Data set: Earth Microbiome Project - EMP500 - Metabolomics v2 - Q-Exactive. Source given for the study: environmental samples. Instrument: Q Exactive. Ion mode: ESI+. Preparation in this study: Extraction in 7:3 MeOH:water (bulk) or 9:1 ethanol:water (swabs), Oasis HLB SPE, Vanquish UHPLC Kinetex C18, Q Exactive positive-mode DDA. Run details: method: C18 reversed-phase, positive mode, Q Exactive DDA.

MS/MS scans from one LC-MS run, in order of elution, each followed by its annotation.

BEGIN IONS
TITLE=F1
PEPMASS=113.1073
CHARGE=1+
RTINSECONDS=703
57.045 36
58.066 999 C3H8N+
69.045 284 C3H5N2+
72.081 69 C4H10N+
83.060 101 C4H7N2+
85.076 163 C4H9N2+
113.107 915 C6H13N2+ precursor
END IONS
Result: Likely formula C6H12N2 ([M+H]+, ion C6H13N2+). Likely class: Organonitrogen compounds. (p = 0.81).
Structure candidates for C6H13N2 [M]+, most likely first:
- cyanomethyl-ethyl-dimethylazanium, CC[N+](C)(C)CC#N, p=15%
- something else, p=85%

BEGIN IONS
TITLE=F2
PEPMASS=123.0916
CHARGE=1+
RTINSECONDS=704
51.957 7
67.054 14 C5H7+
82.065 19 C5H8N+
83.061 22 C4H7N2+
123.092 999 C7H11N2+ precursor
END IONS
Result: Composition C7H11N2+; not identified further. (p = 1.00)

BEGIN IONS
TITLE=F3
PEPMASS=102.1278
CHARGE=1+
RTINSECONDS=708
57.070 21 C4H9+
58.066 47 C3H8N+
59.061 14
60.081 131 C3H10N+
72.081 19 C4H10N+
74.097 128 C4H12N+
102.128 999 C6H16N+ precursor
END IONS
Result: Composition C6H16N+; not identified further. Likely class: Organonitrogen compounds. (p = 1.00)

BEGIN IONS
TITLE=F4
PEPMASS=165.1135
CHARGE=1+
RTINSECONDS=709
59.061 75 C2H7N2+
66.034 58 C4H4N+
83.061 638 C4H7N2+
107.060 716 C6H7N2+
124.087 573 C6H10N3+
148.087 992 C8H10N3+
165.114 999 C8H13N4+ precursor
END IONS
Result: Composition C8H13N4+; not identified further. (p = 1.00)

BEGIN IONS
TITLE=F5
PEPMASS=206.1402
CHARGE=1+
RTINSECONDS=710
58.066 56 C3H8N+
59.061 43 C2H7N2+
83.061 467 C4H7N2+
107.061 300 C6H7N2+
124.087 806 C6H10N3+
148.087 593 C8H10N3+
165.114 999 C8H13N4+
189.114 89 C10H13N4+
206.140 178 C10H16N5+ precursor
END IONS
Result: Composition C10H16N5+; not identified further. (p = 1.00)

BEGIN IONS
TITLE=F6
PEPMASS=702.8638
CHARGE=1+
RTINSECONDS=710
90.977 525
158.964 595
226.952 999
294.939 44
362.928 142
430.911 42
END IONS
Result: No confident match or formula.

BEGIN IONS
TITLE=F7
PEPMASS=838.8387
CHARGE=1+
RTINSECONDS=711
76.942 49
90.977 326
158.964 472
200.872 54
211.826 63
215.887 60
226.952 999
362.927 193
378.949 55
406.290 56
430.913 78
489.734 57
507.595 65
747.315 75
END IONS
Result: No confident match or formula.

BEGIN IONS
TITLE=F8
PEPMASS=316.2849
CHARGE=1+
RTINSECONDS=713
87.044 779 C4H7O2+
88.076 88 C4H10NO+
102.091 57 C5H12NO+
230.248 49 C14H32NO+
256.264 588 C16H34NO+
274.275 46 C16H36NO2+
281.197 38
316.285 999 C18H38NO3+ precursor
END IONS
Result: Likely formula C18H37NO3 ([M+H]+, ion C18H38NO3+). (p = 0.81).
Structure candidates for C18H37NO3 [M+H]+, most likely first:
- 2-[dodecyl(2-hydroxyethyl)amino]ethyl acetate, CCCCCCCCCCCCN(CCO)CCOC(C)=O, p=57%
- something else, p=43%
